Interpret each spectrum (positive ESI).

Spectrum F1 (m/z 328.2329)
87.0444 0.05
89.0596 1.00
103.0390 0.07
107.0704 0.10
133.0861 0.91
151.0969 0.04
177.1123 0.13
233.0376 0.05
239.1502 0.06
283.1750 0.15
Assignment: C14H34NO7+; most likely C14H30O7 as [M+NH4]+. No structure assigned. Class: Organooxygen compounds. (p = 0.93). RT 3.7 min.
Peak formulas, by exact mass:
- m/z 87.0444 C4H7O2+
- m/z 89.0596 C4H9O2+
- m/z 103.0390 C4H7O3+
- m/z 107.0704 C4H11O3+
- m/z 133.0861 C6H13O3+ (loss of C8H21NO4)
- m/z 151.0969 C6H15O4+ (loss of C8H19NO3)
- m/z 177.1123 C8H17O4+ (loss of C6H17NO3)
- m/z 283.1750 C12H27O7+ (loss of C2H7N)
Chance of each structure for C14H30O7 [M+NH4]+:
- CCOCCOCCOCCOCCOCCOCCO: 48%
- CCC(O)COCCOCCOCCOCCOCCO: 3%
- something else: 49%

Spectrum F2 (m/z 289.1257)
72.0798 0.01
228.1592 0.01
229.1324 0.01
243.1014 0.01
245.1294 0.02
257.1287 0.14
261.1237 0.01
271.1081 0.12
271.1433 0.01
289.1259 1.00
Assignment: No annotation. RT 4.0 min.

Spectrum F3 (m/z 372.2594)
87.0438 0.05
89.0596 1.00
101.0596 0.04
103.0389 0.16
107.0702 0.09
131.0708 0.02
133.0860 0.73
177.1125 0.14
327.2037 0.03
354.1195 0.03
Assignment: C16H38NO8+; most likely C16H34O8 as [M+NH4]+. No structure assigned. (p = 0.92). RT 4.0 min.
Peak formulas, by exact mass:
- m/z 87.0438 C4H7O2+
- m/z 89.0596 C4H9O2+
- m/z 103.0389 C4H7O3+
- m/z 107.0702 C4H11O3+
- m/z 133.0860 C6H13O3+
- m/z 177.1125 C8H17O4+ (loss of C8H21NO4)
Chance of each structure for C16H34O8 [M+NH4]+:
- CCOCCOCCOCCOCCOCCOCCOCCO: 12%
- something else: 88%

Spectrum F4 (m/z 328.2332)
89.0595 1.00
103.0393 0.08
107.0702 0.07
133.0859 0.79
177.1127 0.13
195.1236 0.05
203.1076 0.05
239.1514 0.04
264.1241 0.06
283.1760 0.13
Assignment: C14H34NO7+; most likely C14H30O7 as [M+NH4]+. No structure assigned. Class: Organooxygen compounds. (p = 0.93). RT 3.5 min.
Peak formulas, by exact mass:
- m/z 89.0595 C4H9O2+
- m/z 103.0393 C4H7O3+
- m/z 107.0702 C4H11O3+
- m/z 133.0859 C6H13O3+ (loss of C8H21NO4)
- m/z 177.1127 C8H17O4+ (loss of C6H17NO3)
- m/z 195.1236 C8H19O5+ (loss of C6H15NO2)
- m/z 283.1760 C12H27O7+ (loss of C2H7N)
Chance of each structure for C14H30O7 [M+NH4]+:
- CCOCCOCCOCCOCCOCCOCCO: 48%
- CCC(O)COCCOCCOCCOCCOCCO: 3%
- something else: 49%

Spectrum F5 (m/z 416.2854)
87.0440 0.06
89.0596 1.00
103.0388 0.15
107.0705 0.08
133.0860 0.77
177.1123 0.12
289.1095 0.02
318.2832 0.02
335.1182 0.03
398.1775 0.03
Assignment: C18H42NO9+; most likely C18H38O9 as [M+NH4]+. No structure assigned. Class: Organooxygen compounds. (p = 0.94). RT 4.8 min.
Peak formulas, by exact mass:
- m/z 87.0440 C4H7O2+
- m/z 89.0596 C4H9O2+
- m/z 103.0388 C4H7O3+
- m/z 107.0705 C4H11O3+
- m/z 133.0860 C6H13O3+
- m/z 177.1123 C8H17O4+

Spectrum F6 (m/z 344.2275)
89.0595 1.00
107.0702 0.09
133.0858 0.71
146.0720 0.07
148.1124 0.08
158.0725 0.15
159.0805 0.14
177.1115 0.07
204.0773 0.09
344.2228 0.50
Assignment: Best structure, with high confidence: heptaethylene glycol, OCCOCCOCCOCCOCCOCCOCCO (C14H30O8, [M+NH4]+). Class: Organooxygen compounds. (p = 0.91). RT 4.4 min.
Peak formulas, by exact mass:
- m/z 89.0595 C4H9O2+
- m/z 107.0702 C4H11O3+
- m/z 133.0858 C6H13O3+
- m/z 158.0725 C11H10O+•
- m/z 159.0805 C11H11O+ (loss of C3H23NO7)
- m/z 177.1115 C8H17O4+ (loss of C6H17NO4)
Chance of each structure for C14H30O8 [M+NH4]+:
- heptaethylene glycol, OCCOCCOCCOCCOCCOCCOCCO: 91%
- something else: 9%

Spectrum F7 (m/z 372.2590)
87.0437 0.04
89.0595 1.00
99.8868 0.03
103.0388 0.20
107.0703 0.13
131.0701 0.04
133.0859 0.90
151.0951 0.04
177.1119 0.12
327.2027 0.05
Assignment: C16H38NO8+; most likely C16H34O8 as [M+NH4]+. No structure assigned. (p = 0.92). RT 4.2 min.
Peak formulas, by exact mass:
- m/z 87.0437 C4H7O2+
- m/z 89.0595 C4H9O2+
- m/z 103.0388 C4H7O3+
- m/z 107.0703 C4H11O3+
- m/z 131.0701 C6H11O3+
- m/z 133.0859 C6H13O3+
- m/z 177.1119 C8H17O4+ (loss of C8H21NO4)
Chance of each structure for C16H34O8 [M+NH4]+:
- CCOCCOCCOCCOCCOCCOCCOCCO: 12%
- something else: 88%

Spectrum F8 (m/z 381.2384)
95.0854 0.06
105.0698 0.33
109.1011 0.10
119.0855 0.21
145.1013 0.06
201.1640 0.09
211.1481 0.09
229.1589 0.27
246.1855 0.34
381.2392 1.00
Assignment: Best formula C20H32N2O5 as [M+H]+; not identified further. RT 4.3 min.
Peak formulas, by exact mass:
- m/z 95.0854 C7H11+
- m/z 105.0698 C8H9+
- m/z 109.1011 C8H13+
- m/z 119.0855 C9H11+
- m/z 145.1013 C11H13+
- m/z 201.1640 C15H21+ (loss of C5H12N2O5)
- m/z 229.1589 C16H21O+ (loss of C4H12N2O4)
- m/z 246.1855 C16H24NO+ (loss of C4H9NO4)
- m/z 381.2392 C20H33N2O5+ (precursor)

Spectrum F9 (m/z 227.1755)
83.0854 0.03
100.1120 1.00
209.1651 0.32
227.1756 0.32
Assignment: Composition C12H23N2O2+; not identified further. (p = 1.00). RT 3.5 min.
Peak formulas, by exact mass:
- m/z 100.1120 C6H14N+ (loss of C6H9NO2)
- m/z 209.1651 C12H21N2O+ (loss of H2O)
- m/z 227.1756 C12H23N2O2+ (precursor)

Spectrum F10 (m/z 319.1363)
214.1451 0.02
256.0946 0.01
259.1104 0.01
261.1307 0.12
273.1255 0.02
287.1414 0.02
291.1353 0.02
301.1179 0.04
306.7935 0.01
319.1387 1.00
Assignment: No confident match or formula. RT 3.4 min.

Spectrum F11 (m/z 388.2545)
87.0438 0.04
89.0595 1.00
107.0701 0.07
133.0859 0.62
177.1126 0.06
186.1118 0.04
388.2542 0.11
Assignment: Best structure, with high confidence: Octaethylene glycol, OCCOCCOCCOCCOCCOCCOCCOCCO (C16H34O9, [M+NH4]+). Class: Organooxygen compounds. (p = 0.91). RT 4.6 min.
Peak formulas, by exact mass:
- m/z 89.0595 C4H9O2+
- m/z 107.0701 C4H11O3+
- m/z 133.0859 C6H13O3+
- m/z 177.1126 C8H17O4+
- m/z 388.2542 C16H38NO9+ (precursor)
Chance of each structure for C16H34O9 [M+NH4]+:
- Octaethylene glycol, OCCOCCOCCOCCOCCOCCOCCOCCO: 91%
- something else: 9%

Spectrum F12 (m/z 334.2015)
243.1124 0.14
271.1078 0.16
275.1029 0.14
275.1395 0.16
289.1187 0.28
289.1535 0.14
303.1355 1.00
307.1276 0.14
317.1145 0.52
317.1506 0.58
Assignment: No annotation. RT 3.4 min.

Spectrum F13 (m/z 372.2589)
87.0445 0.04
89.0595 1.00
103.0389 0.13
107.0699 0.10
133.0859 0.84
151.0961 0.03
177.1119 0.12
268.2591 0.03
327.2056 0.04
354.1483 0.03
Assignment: C16H38NO8+; most likely C16H34O8 as [M+NH4]+. No structure assigned. Class: Organooxygen compounds. (p = 0.97). RT 4.4 min.
Peak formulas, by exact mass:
- m/z 89.0595 C4H9O2+
- m/z 103.0389 C4H7O3+
- m/z 107.0699 C4H11O3+
- m/z 133.0859 C6H13O3+
- m/z 177.1119 C8H17O4+ (loss of C8H21NO4)
Chance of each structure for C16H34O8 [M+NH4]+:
- CCOCCOCCOCCOCCOCCOCCOCCO: 30%
- something else: 70%

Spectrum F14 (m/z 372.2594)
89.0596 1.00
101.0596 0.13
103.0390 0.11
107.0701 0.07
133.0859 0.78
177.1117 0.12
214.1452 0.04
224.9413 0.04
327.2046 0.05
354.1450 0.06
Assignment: C16H38NO8+; most likely C16H34O8 as [M+NH4]+. No structure assigned. Class: Organooxygen compounds. (p = 0.95). RT 3.8 min.
Peak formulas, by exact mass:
- m/z 89.0596 C4H9O2+
- m/z 101.0596 C5H9O2+
- m/z 103.0390 C4H7O3+
- m/z 107.0701 C4H11O3+
- m/z 133.0859 C6H13O3+
- m/z 177.1117 C8H17O4+ (loss of C8H21NO4)
Chance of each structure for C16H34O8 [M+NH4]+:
- CCOCCOCCOCCOCCOCCOCCOCCO: 30%
- something else: 70%

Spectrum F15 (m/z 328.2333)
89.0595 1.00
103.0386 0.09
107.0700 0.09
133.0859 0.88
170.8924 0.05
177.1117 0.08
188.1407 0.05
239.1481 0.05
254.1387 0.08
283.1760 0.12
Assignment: C14H34NO7+; most likely C14H30O7 as [M+NH4]+. No structure assigned. Class: Organooxygen compounds. (p = 0.92). RT 3.4 min.
Peak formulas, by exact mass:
- m/z 89.0595 C4H9O2+
- m/z 103.0386 C4H7O3+
- m/z 107.0700 C4H11O3+
- m/z 133.0859 C6H13O3+ (loss of C8H21NO4)
- m/z 177.1117 C8H17O4+ (loss of C6H17NO3)
- m/z 239.1481 C10H23O6+ (loss of C4H11NO)
- m/z 283.1760 C12H27O7+ (loss of C2H7N)
Chance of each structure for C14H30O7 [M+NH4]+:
- CCOCCOCCOCCOCCOCCOCCO: 48%
- CCC(O)COCCOCCOCCOCCOCCO: 3%
- something else: 49%

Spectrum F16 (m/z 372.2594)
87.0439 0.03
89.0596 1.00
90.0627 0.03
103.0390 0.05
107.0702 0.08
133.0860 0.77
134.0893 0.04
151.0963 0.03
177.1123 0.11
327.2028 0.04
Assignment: C16H38NO8+; most likely C16H34O8 as [M+NH4]+. No structure assigned. Class: Organooxygen compounds. (p = 0.99). RT 4.5 min.
Peak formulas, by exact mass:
- m/z 89.0596 C4H9O2+
- m/z 103.0390 C4H7O3+
- m/z 107.0702 C4H11O3+
- m/z 133.0860 C6H13O3+
- m/z 177.1123 C8H17O4+ (loss of C8H21NO4)
Chance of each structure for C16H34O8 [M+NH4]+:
- CCOCCOCCOCCOCCOCCOCCOCCO: 30%
- something else: 70%

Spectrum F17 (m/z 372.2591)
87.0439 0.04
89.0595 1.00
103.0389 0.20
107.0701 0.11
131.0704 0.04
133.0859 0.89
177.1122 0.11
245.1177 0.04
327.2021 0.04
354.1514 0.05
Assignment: C16H38NO8+; most likely C16H34O8 as [M+NH4]+. No structure assigned. (p = 0.92). RT 4.1 min.
Peak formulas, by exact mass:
- m/z 87.0439 C4H7O2+
- m/z 89.0595 C4H9O2+
- m/z 103.0389 C4H7O3+
- m/z 107.0701 C4H11O3+
- m/z 131.0704 C6H11O3+
- m/z 133.0859 C6H13O3+
- m/z 177.1122 C8H17O4+ (loss of C8H21NO4)
Chance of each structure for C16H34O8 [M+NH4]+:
- CCOCCOCCOCCOCCOCCOCCOCCO: 12%
- something else: 88%

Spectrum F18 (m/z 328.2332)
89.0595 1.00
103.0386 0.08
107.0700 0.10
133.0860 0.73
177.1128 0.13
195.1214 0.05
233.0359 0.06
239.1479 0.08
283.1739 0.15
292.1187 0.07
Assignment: C14H34NO7+; most likely C14H30O7 as [M+NH4]+. No structure assigned. Class: Organooxygen compounds. (p = 0.92). RT 3.5 min.
Peak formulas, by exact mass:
- m/z 89.0595 C4H9O2+
- m/z 103.0386 C4H7O3+
- m/z 107.0700 C4H11O3+
- m/z 133.0860 C6H13O3+ (loss of C8H21NO4)
- m/z 177.1128 C8H17O4+ (loss of C6H17NO3)
Chance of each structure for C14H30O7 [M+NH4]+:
- CCOCCOCCOCCOCCOCCOCCO: 48%
- CCC(O)COCCOCCOCCOCCOCCO: 3%
- something else: 49%

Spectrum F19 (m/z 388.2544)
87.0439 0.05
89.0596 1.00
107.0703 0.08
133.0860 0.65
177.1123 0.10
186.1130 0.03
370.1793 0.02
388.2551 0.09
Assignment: Best structure, with high confidence: Octaethylene glycol, OCCOCCOCCOCCOCCOCCOCCOCCO (C16H34O9, [M+NH4]+). Class: Organooxygen compounds. (p = 0.91). RT 4.7 min.
Peak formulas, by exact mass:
- m/z 87.0439 C4H7O2+
- m/z 89.0596 C4H9O2+
- m/z 107.0703 C4H11O3+
- m/z 133.0860 C6H13O3+
- m/z 177.1123 C8H17O4+
- m/z 388.2551 C16H38NO9+ (precursor)
Chance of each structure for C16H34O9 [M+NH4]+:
- Octaethylene glycol, OCCOCCOCCOCCOCCOCCOCCOCCO: 91%
- something else: 9%

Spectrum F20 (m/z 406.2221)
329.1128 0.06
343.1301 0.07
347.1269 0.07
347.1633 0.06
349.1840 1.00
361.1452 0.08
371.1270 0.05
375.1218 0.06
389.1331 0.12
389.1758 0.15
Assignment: Unknown. RT 4.8 min.

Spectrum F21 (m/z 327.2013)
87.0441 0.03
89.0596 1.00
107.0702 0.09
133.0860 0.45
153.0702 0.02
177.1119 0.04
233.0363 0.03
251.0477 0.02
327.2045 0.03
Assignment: Best structure, with high confidence: heptaethylene glycol, OCCOCCOCCOCCOCCOCCOCCO (C14H30O8, [M+H]+). Class: Organooxygen compounds. (p = 0.92). RT 4.4 min.
Peak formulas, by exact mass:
- m/z 89.0596 C4H9O2+
- m/z 107.0702 C4H11O3+
- m/z 133.0860 C6H13O3+ (loss of C8H18O5)
- m/z 327.2045 C14H31O8+ (precursor)
Chance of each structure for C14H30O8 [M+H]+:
- heptaethylene glycol, OCCOCCOCCOCCOCCOCCOCCO: 92%
- something else: 8%

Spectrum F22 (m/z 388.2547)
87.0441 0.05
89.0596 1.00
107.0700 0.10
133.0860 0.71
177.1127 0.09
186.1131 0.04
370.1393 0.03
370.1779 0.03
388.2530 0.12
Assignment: Best structure, with high confidence: Octaethylene glycol, OCCOCCOCCOCCOCCOCCOCCOCCO (C16H34O9, [M+NH4]+). Class: Organooxygen compounds. (p = 0.91). RT 4.6 min.
Peak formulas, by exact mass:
- m/z 87.0441 C4H7O2+
- m/z 89.0596 C4H9O2+
- m/z 107.0700 C4H11O3+
- m/z 133.0860 C6H13O3+
- m/z 177.1127 C8H17O4+
- m/z 388.2530 C16H38NO9+ (precursor)
Chance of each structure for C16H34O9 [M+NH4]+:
- Octaethylene glycol, OCCOCCOCCOCCOCCOCCOCCOCCO: 91%
- something else: 9%

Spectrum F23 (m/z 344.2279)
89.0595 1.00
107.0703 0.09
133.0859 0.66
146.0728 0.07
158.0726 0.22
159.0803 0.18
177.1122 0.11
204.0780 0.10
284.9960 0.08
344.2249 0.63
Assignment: Best structure, with high confidence: heptaethylene glycol, OCCOCCOCCOCCOCCOCCOCCO (C14H30O8, [M+NH4]+). Class: Organooxygen compounds. (p = 0.92). RT 4.3 min.
Peak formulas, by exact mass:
- m/z 89.0595 C4H9O2+
- m/z 107.0703 C4H11O3+
- m/z 133.0859 C6H13O3+
- m/z 158.0726 C11H10O+•
- m/z 159.0803 C11H11O+ (loss of C3H23NO7)
- m/z 177.1122 C8H17O4+ (loss of C6H17NO4)
- m/z 344.2249 C14H34NO8+ (precursor)
Chance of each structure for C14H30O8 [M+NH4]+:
- heptaethylene glycol, OCCOCCOCCOCCOCCOCCOCCO: 92%
- something else: 8%

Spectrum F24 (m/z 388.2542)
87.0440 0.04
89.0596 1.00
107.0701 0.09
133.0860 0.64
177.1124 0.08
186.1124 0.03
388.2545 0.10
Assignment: Best structure, with high confidence: Octaethylene glycol, OCCOCCOCCOCCOCCOCCOCCOCCO (C16H34O9, [M+NH4]+). Class: Organooxygen compounds. (p = 0.91). RT 4.8 min.
Peak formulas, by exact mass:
- m/z 89.0596 C4H9O2+
- m/z 107.0701 C4H11O3+
- m/z 133.0860 C6H13O3+
- m/z 177.1124 C8H17O4+
- m/z 388.2545 C16H38NO9+ (precursor)
Chance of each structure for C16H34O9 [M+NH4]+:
- Octaethylene glycol, OCCOCCOCCOCCOCCOCCOCCOCCO: 91%
- something else: 9%

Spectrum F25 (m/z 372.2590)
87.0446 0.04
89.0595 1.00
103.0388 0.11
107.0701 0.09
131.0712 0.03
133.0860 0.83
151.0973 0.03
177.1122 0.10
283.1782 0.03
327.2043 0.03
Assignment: C16H38NO8+; most likely C16H34O8 as [M+NH4]+. No structure assigned. Class: Organooxygen compounds. (p = 0.98). RT 4.4 min.
Peak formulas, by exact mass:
- m/z 89.0595 C4H9O2+
- m/z 103.0388 C4H7O3+
- m/z 107.0701 C4H11O3+
- m/z 133.0860 C6H13O3+
- m/z 177.1122 C8H17O4+ (loss of C8H21NO4)
Chance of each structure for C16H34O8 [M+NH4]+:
- CCOCCOCCOCCOCCOCCOCCOCCO: 30%
- something else: 70%

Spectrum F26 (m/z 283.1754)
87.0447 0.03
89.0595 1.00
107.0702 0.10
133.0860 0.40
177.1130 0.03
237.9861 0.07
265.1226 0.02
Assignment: Neutral formula C12H26O7 ([M+H]+); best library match Hexaethylene glycol, SMILES OCCOCCOCCOCCOCCOCCO. Compound class: Organic oxygen compounds / Organooxygen compounds. RT 3.6 min.
Peak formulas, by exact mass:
- m/z 87.0447 C4H7O2+ (loss of C8H20O5)
- m/z 89.0595 C4H9O2+ (loss of C8H18O5)
- m/z 133.0860 C6H13O3+ (loss of C6H14O4)
- m/z 177.1130 C8H17O4+ (loss of C4H10O3)

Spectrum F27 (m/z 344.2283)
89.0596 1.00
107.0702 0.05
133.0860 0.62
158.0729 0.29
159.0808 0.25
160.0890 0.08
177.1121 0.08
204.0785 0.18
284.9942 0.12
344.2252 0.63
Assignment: Best structure, with high confidence: heptaethylene glycol, OCCOCCOCCOCCOCCOCCOCCO (C14H30O8, [M+NH4]+). Class: Organooxygen compounds. (p = 0.90). RT 4.0 min.
Peak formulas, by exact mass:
- m/z 89.0596 C4H9O2+
- m/z 107.0702 C4H11O3+
- m/z 133.0860 C6H13O3+
- m/z 158.0729 C11H10O+•
- m/z 159.0808 C11H11O+ (loss of C3H23NO7)
- m/z 177.1121 C8H17O4+ (loss of C6H17NO4)
- m/z 344.2252 C14H34NO8+ (precursor)
Chance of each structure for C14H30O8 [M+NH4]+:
- heptaethylene glycol, OCCOCCOCCOCCOCCOCCOCCO: 90%
- something else: 10%

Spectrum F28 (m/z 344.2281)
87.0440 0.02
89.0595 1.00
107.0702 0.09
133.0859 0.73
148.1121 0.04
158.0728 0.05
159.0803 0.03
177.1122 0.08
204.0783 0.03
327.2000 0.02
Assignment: Best structure, with high confidence: heptaethylene glycol, OCCOCCOCCOCCOCCOCCOCCO (C14H30O8, [M+NH4]+). Class: Organooxygen compounds. (p = 0.94). RT 4.5 min.
Peak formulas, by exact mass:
- m/z 89.0595 C4H9O2+
- m/z 107.0702 C4H11O3+
- m/z 133.0859 C6H13O3+
- m/z 177.1122 C8H17O4+ (loss of C6H17NO4)
Chance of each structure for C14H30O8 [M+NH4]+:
- heptaethylene glycol, OCCOCCOCCOCCOCCOCCOCCO: 94%
- something else: 6%

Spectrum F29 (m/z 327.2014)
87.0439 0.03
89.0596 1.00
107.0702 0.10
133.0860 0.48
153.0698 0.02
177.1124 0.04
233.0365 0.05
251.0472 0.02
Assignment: Best structure, with high confidence: heptaethylene glycol, OCCOCCOCCOCCOCCOCCOCCO (C14H30O8, [M+H]+). Class: Organooxygen compounds. (p = 0.92). RT 4.4 min.
Peak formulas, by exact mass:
- m/z 89.0596 C4H9O2+
- m/z 107.0702 C4H11O3+
- m/z 133.0860 C6H13O3+ (loss of C8H18O5)
- m/z 177.1124 C8H17O4+ (loss of C6H14O4)
Chance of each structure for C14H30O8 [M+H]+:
- heptaethylene glycol, OCCOCCOCCOCCOCCOCCOCCO: 92%
- something else: 8%

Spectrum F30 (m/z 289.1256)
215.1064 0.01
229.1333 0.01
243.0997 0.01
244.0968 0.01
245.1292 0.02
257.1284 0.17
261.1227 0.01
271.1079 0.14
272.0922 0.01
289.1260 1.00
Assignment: No confident match or formula. RT 4.0 min.

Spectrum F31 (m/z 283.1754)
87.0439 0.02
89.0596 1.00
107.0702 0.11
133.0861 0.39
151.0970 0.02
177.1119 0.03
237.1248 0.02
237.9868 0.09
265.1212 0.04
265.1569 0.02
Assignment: Formula C12H26O7, ion [M+H]+. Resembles Hexaethylene glycol (OCCOCCOCCOCCOCCOCCO) but not peak for peak; possibly an isomer. Compound class: Organooxygen compounds. RT 3.5 min.
Peak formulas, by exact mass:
- m/z 87.0439 C4H7O2+ (loss of C8H20O5)
- m/z 89.0596 C4H9O2+ (loss of C8H18O5)
- m/z 133.0861 C6H13O3+ (loss of C6H14O4)
- m/z 151.0970 C6H15O4+ (loss of C6H12O3)
- m/z 177.1119 C8H17O4+ (loss of C4H10O3)

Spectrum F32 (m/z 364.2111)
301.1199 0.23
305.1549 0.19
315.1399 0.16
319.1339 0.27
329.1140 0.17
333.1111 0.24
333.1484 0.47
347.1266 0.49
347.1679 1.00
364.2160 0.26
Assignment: Unknown. RT 4.4 min.

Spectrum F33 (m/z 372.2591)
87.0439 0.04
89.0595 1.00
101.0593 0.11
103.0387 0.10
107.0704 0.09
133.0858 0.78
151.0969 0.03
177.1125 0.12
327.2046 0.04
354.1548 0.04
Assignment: C16H38NO8+; most likely C16H34O8 as [M+NH4]+. No structure assigned. Class: Organooxygen compounds. (p = 0.96). RT 3.9 min.
Peak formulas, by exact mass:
- m/z 87.0439 C4H7O2+
- m/z 89.0595 C4H9O2+
- m/z 101.0593 C5H9O2+
- m/z 103.0387 C4H7O3+
- m/z 107.0704 C4H11O3+
- m/z 133.0858 C6H13O3+
- m/z 177.1125 C8H17O4+ (loss of C8H21NO4)
Chance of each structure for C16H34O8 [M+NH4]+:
- CCOCCOCCOCCOCCOCCOCCOCCO: 30%
- something else: 70%

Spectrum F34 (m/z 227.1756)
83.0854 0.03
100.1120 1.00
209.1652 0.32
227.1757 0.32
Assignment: Composition C12H23N2O2+; not identified further. (p = 1.00). RT 3.5 min.
Peak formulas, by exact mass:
- m/z 100.1120 C6H14N+ (loss of C6H9NO2)
- m/z 209.1652 C12H21N2O+ (loss of H2O)
- m/z 227.1757 C12H23N2O2+ (precursor)

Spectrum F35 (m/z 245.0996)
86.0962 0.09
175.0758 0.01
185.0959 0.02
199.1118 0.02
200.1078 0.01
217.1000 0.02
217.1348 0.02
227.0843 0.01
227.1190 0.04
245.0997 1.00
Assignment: Unknown. RT 3.4 min.

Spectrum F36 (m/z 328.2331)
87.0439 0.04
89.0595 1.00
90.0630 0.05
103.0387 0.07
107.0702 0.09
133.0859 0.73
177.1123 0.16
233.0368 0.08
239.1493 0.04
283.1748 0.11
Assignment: C14H34NO7+; most likely C14H30O7 as [M+NH4]+. No structure assigned. Class: Organooxygen compounds. (p = 0.94). RT 3.8 min.
Peak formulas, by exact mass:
- m/z 89.0595 C4H9O2+
- m/z 103.0387 C4H7O3+
- m/z 107.0702 C4H11O3+
- m/z 133.0859 C6H13O3+ (loss of C8H21NO4)
- m/z 177.1123 C8H17O4+ (loss of C6H17NO3)
- m/z 283.1748 C12H27O7+ (loss of C2H7N)
Chance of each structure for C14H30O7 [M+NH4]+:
- CCOCCOCCOCCOCCOCCOCCO: 48%
- CCC(O)COCCOCCOCCOCCOCCO: 3%
- something else: 49%

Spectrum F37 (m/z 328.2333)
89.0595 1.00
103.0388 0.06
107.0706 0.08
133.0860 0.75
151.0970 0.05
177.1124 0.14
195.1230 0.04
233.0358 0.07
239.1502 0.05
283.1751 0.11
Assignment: C14H34NO7+; most likely C14H30O7 as [M+NH4]+. No structure assigned. Class: Organooxygen compounds. (p = 0.93). RT 3.6 min.
Peak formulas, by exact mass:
- m/z 89.0595 C4H9O2+
- m/z 103.0388 C4H7O3+
- m/z 107.0706 C4H11O3+
- m/z 133.0860 C6H13O3+ (loss of C8H21NO4)
- m/z 151.0970 C6H15O4+ (loss of C8H19NO3)
- m/z 177.1124 C8H17O4+ (loss of C6H17NO3)
- m/z 195.1230 C8H19O5+ (loss of C6H15NO2)
- m/z 283.1751 C12H27O7+ (loss of C2H7N)
Chance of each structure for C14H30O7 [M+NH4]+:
- CCOCCOCCOCCOCCOCCOCCO: 48%
- CCC(O)COCCOCCOCCOCCOCCO: 3%
- something else: 49%

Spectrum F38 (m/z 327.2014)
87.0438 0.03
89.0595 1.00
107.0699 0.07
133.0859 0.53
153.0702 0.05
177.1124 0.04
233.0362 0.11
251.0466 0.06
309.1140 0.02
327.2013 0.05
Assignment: Best structure, with high confidence: heptaethylene glycol, OCCOCCOCCOCCOCCOCCOCCO (C14H30O8, [M+H]+). Class: Organooxygen compounds. (p = 0.92). RT 4.1 min.
Peak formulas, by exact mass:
- m/z 89.0595 C4H9O2+
- m/z 107.0699 C4H11O3+
- m/z 133.0859 C6H13O3+ (loss of C8H18O5)
- m/z 153.0702 C12H9+ (loss of C2H22O8)
- m/z 327.2013 C14H31O8+ (precursor)
Chance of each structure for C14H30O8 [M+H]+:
- heptaethylene glycol, OCCOCCOCCOCCOCCOCCOCCO: 92%
- something else: 8%

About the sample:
Source given for the study: environmental samples
Instrument: Q Exactive
Preparation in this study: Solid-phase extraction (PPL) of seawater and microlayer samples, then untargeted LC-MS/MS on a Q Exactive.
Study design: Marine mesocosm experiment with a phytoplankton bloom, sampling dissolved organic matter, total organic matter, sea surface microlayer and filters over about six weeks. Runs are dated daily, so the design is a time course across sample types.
Extract: solid-phase extraction (PPL)
Material: total organic matter
Setting: seaspray mesocosm
Data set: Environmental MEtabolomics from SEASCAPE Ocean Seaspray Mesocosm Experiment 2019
